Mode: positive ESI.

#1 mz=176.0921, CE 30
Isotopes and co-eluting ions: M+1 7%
82.0651 5 C5H8N+ loss of C2H6O4
94.0652 3
112.0757 8 C6H10NO+ loss of CH2O2 + H2O
114.0918 2
114.9718 7
128.0711 12 C6H10NO2+ loss of CH4O2
130.0865 100 C6H12NO2+ loss of CH2O2
131.0896 4
132.9584 4
140.0711 17 C7H10NO2+ loss of 2 H2O
158.0812 10 C7H12NO3+ loss of H2O
176.0921 100 precursor
Call: Ion C7H14NO4+, likely [M+H]+ of C7H13NO4; structure open. Likely class: Carboxylic acids and derivatives. Retention time: 0.8 min.
Structure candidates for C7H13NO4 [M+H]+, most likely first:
  18% 2-(dimethylamino)pentanedioic acid, CN(C)C(CCC(=O)O)C(=O)O
  3% 2-(ethylamino)pentanedioic acid, CCNC(CCC(=O)O)C(=O)O
  79% something else

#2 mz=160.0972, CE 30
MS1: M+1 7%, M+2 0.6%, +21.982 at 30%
55.9346 3
113.0712 2
114.0916 100 C6H12NO+ loss of CH2O2
114.9718 4
115.0950 4
115.9736 3
160.0972 73 precursor
Call: Ion C7H14NO3+, likely [M+H]+ of C7H13NO3; structure open. Retention time: 0.8 min.

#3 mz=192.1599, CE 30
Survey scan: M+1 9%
55.0543 3
59.0494 6 C3H7O+ loss of C6H15NO2
69.0702 2
81.0701 2 C6H9+ loss of C3H13NO3
98.0967 31 C6H12N+ loss of C3H10O3
109.9034 3
114.0915 4 C6H12NO+ loss of C3H10O2
115.9560 4
116.1073 13 C6H14NO+ loss of C3H8O2
132.9587 2
133.9662 4
138.1276 2 C9H16N+ loss of 3 H2O
151.9769 5
156.1386 30 C9H18NO+ loss of 2 H2O
157.1421 3
161.9616 3
174.1493 100 C9H20NO2+ loss of H2O
175.1530 8
192.1599 92 precursor
Call: Level 2: Triisopropanolamine | C9H21NO3 | [M+H]+ | CC(O)CN(CC(C)O)CC(C)O. Retention time: 0.9 min.

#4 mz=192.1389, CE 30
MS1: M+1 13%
58.0654 31 C3H8N+ loss of C9H10O
105.0700 11 C8H9+ loss of C4H9NO
133.0653 100 C9H9O+ loss of C3H9N
156.1397 10
174.1496 25
182.0508 9
192.1391 82 precursor
Call: The ion is C12H18NO+. Retention time: 0.9 min.
Structure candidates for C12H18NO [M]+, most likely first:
  30% (4-acetylphenyl)methyl-trimethylazanium, CC(=O)c1ccc(C[N+](C)(C)C)cc1
  70% something else

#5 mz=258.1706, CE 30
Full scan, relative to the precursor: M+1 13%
58.0653 100 C3H8N+
82.0343 6
123.1172 33 C9H15+ loss of C4H9NO4
207.8775 8
258.1710 40 precursor
Call: The ion is C13H24NO4+. Retention time: 1.4 min.

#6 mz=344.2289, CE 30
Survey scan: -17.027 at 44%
89.0602 44 C4H9O2+
102.0916 100
123.1167 16 C9H15+
133.0868 16 C6H13O3+
Call: The ion is C14H34NO8+. Retention time: 3.4 min.

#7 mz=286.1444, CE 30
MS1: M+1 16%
55.0106 9
102.0918 22
107.0495 100 C7H7O+ hydroxybenzyl
123.1173 11
137.0593 13 C8H9O2+ loss of C9H11NO
145.0651 17 C10H9O+ loss of C7H11NO2
175.0760 38 C11H11O2+ loss of C6H9NO
209.0979 11
237.0923 20 C16H13O2+ loss of CH7NO
269.1174 83 C17H17O3+ loss of NH3
270.1205 16
286.1446 16 precursor
Call: [M+H]+, C17H19NO3, COc1cc2c(cc1O)C(Cc1ccc(O)cc1)NCC2, Coclaurine [level 2] Regioisomers cannot be ruled out by MS2. (Isoquinolines and derivatives). Retention time: 3.5 min.

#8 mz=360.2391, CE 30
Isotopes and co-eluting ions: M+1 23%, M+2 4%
81.0697 9 C6H9+
102.0915 42 C5H12NO+
106.0866 17 C4H12NO2+
123.1170 34 C9H15+
146.1179 100 C7H16NO2+
156.0767 7
159.0666 18
360.2389 23 precursor
Call: Ion C18H34NO6+, likely [M+H]+ of C18H33NO6; structure open. Retention time: 3.7 min.
Structure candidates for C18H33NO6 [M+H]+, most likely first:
  4% COC(=O)CCC(=O)OC1CC(C)(C)N(OCC(C)(C)O)C(C)(C)C1
  3% CC(C)(O)CON1C(C)(C)CC(OC(=O)CCCC(=O)O)CC1(C)C
  3% CC1(C)CC(O)CC(C)(C)N1CCOCCOC(=O)CCCC(=O)O (in silico)
  90% something else

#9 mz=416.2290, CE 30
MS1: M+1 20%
81.0702 6 C6H9+
84.0815 5 C5H10N+
89.0599 5 C4H9O2+
123.1170 30 C9H15+
159.0658 14 C7H11O4+
176.0921 6 C7H14NO4+
202.1095 4
216.1236 100 C10H18NO4+
216.1497 5
217.1279 8
242.1400 5 C12H20NO4+ loss of C8H14O4
416.2314 6 precursor
Call: Ion formula probably C20H34NO8+. Retention time: 3.8 min.

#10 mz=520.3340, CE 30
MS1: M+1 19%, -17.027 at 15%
87.0437 10 C4H7O2+
89.0599 100 C4H9O2+
133.0865 43 C6H13O3+
198.8168 7
351.9000 7
400.6598 6
Call: C22H46O12, seen as [M+NH4]+; assigned to undecaethylene glycol, OCCOCCOCCOCCOCCOCCOCCOCCOCCOCCOCCO. Likely class: Organooxygen compounds. Retention time: 3.9 min.
Structure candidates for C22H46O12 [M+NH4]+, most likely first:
  93% undecaethylene glycol, OCCOCCOCCOCCOCCOCCOCCOCCOCCOCCOCCO
  7% something else

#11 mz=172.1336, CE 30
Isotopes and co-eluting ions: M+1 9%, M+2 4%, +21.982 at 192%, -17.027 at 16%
46.0653 36 C2H8N+ loss of C7H10O2
55.0549 9 C4H7+ loss of C5H11NO2
59.0495 7 C3H7O+ loss of C6H11NO
67.0546 57 C5H7+ loss of C4H11NO2
72.0447 16 C3H6NO+ loss of C6H12O
83.0859 12 C6H11+ loss of C3H7NO2
89.0713 28
89.9401 11
90.9035 12
107.9508 9
109.1015 100 C8H13+ loss of CH5NO2
110.1047 8
119.0859 7 C9H11+ loss of 2 H2O + NH3
130.9671 49
131.9302 32
148.9775 36
149.9409 28
155.1077 22 C9H15O2+ loss of NH3
Call: The ion is C9H18NO2+. Retention time: 4.1 min.
Structure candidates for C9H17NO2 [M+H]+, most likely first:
  15% gabapentin, NCC1(CC(=O)O)CCCCC1
  85% something else

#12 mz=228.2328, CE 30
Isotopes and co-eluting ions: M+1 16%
62.0600 6 C2H8NO+ loss of C12H22
69.0702 11 C5H9+ loss of C9H21NO
83.0862 6 C6H11+ loss of C8H19NO
106.0021 5
111.1171 6 C8H15+ loss of C6H15NO
155.9907 5
208.9818 5
228.2329 100 precursor
Call: The ion is C14H30NO+. Retention time: 4.3 min.

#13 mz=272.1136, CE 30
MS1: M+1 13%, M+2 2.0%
150.0197 14
168.0295 100 C7H6NO4+ loss of C5H12O2
168.0668 7 C8H10NO3+ loss of C4H8O3
170.0462 7 C7H8NO4+ loss of C5H10O2
182.0450 47 C8H8NO4+ loss of C4H10O2
196.0618 17 C9H10NO4+ loss of C3H8O2
209.2133 7
Call: Ion C12H18NO6+, likely [M+H]+ of C12H17NO6; structure open. Retention time: 4.4 min.

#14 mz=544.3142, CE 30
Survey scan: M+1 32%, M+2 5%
58.0652 57 C3H8N+
151.9991 8
157.1340 25 C8H17N2O+
204.1022 34 C12H14NO2+
216.1025 17 C13H14NO2+
233.1290 41 C13H17N2O2+
254.1598 8 C10H24NO6+
311.8740 7
316.8278 7
332.1974 100 C18H26N3O3+
333.2016 14
360.1940 22 C21H28O5+•
534.6171 9
Call: Ion C28H42N5O6+, likely [M+H]+ of C28H41N5O6; structure open. Likely class: Carboxylic acids and derivatives. Retention time: 4.4 min.
Structure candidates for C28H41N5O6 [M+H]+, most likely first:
  21% CNC(C)C(=O)NC(C(=O)N1CCC2Oc3ccc(OC)c(c3)C=CNC(=O)C(C(C)C)NC(=O)C21)C(C)C
  79% something else

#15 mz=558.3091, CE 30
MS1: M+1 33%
86.9958 3
96.0330 3
126.0576 3
170.0609 11 C11H8NO+
187.1022 6
187.1235 100 C12H15N2+
188.1270 9
230.2834 3
281.6891 4
312.0640 4
Call: Ion C32H40N5O4+, likely [M+H]+ of C32H39N5O4; structure open. Likely class: Carboxylic acids and derivatives. Retention time: 4.5 min.

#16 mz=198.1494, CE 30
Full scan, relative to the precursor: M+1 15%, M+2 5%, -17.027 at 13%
69.0702 35 C5H9+ loss of C6H11NO2
74.0967 100 C4H12N+ loss of C7H8O2
91.0549 35 C7H7+ loss of C4H13NO2
100.0755 36 C5H10NO+ loss of C6H10O
114.1387 25
135.1176 64 C10H15+ loss of CH5NO2
152.1443 44 C10H18N+ loss of CH2O2
198.1488 36 precursor
Call: The ion is C11H20NO2+. Retention time: 4.5 min.

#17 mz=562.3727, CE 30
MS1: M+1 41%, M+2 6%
86.0966 18 C5H12N+
110.0717 100 C5H8N3+
155.0936 19 C6H11N4O+
178.1336 28 C10H16N3+
209.1399 17
213.1611 38 C11H21N2O2+
223.1566 53 C11H19N4O+
237.1353 36 C11H17N4O2+
251.1512 38 C12H19N4O2+
265.1295 17 C12H17N4O3+
305.2001 15 C18H27NO3+•
329.9597 12
332.2080 41 C17H26N5O2+
350.2199 59 C17H28N5O3+
378.2159 23 C20H30N2O5+•
421.2921 34 C21H37N6O3+ loss of C7H11NO2
449.2913 39
463.2962 18 C27H37N5O2+•
Call: Ion C28H48N7O5+, likely [M+H]+ of C28H47N7O5; structure open. Likely class: Carboxylic acids and derivatives. Retention time: 4.6 min.

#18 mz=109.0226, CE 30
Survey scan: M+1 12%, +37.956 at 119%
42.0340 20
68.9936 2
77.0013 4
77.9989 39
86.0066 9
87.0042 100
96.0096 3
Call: No confident match or formula. Retention time: 4.7 min.

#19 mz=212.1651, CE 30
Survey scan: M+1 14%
65.9137 24
67.0546 25 C5H7+ loss of C7H15NO2
69.0703 73 C5H9+ loss of C7H13NO2
81.0699 57 C6H9+ loss of C6H13NO2
83.0859 67 C6H11+ loss of C6H11NO2
93.0702 36 C7H9+ loss of C5H13NO2
107.0861 40 C8H11+ loss of C4H11NO2
109.1014 24 C8H13+ loss of C4H9NO2
111.0805 27 C7H11O+ loss of C5H11NO
114.0920 27 C6H12NO+ loss of C6H10O
149.1329 95 C11H17+ loss of CH5NO2
159.1173 23 C12H15+ loss of 2 H2O + NH3
166.1601 100 C11H20N+ loss of CH2O2
167.1437 23 C11H19O+ loss of CH3NO
184.1702 35 C11H22NO+ loss of CO
212.1660 53 precursor
Call: The ion is C12H22NO2+. Retention time: 4.7 min.
Structure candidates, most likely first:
  16% azacyclotridecane-2,13-dione, O=C1CCCCCCCCCCC(=O)N1 as [M+H]+
  9% 12-amino-12-oxododecanoic acid, NC(=O)CCCCCCCCCCC(=O)O as [M+H-H2O]+ (in silico)
  75% something else

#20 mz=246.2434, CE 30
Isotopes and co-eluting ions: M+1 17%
57.0699 2 C4H9+ loss of C10H23NO2
70.0653 1
88.0757 6
88.0815 1
102.0916 2
106.0866 7
124.0872 5
228.2324 6 C14H30NO+ loss of H2O
234.7581 1
246.2435 100 precursor
Call: The ion is C14H32NO2+. Likely class: Fatty Acyls. Retention time: 4.7 min.

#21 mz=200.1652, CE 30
65.9313 26
67.0545 43 C5H7+ loss of C6H15NO2
72.0710 25
74.0968 81
81.0700 94 C6H9+ loss of C5H13NO2
95.0860 100 C7H11+ loss of C4H11NO2
100.0759 35
114.9717 68
Call: The ion is C11H22NO2+. Retention time: 4.8 min.

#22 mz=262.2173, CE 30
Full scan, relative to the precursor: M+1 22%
57.0701 4 C4H9+
58.0652 10 C3H8N+
81.0702 5 C6H9+ loss of C11H19NO
84.0806 2
84.9598 2
86.0967 47 C5H12N+ loss of C12H16O
93.0703 2
95.0859 3
102.0920 4
122.0814 3
123.1173 4 C9H15+ loss of C8H13NO
177.1279 100 C12H17O+ loss of C5H11N
178.1322 9
202.1080 4
214.2180 16
262.2177 32 precursor
Call: Ion formula probably C17H28NO+. Retention time: 4.8 min.

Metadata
Instrument: Thermo Orbitrap Exploris 120
Study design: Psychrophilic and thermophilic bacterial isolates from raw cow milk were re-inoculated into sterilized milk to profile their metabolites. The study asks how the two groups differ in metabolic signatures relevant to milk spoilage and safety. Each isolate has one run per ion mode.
Sample metadata: material: sterilized milk culture; method: positive ion mode; treatment: thermophilic isolate inoculated, 55 C for 48 hours; group: thermophile; strain: isolate GR1
Study: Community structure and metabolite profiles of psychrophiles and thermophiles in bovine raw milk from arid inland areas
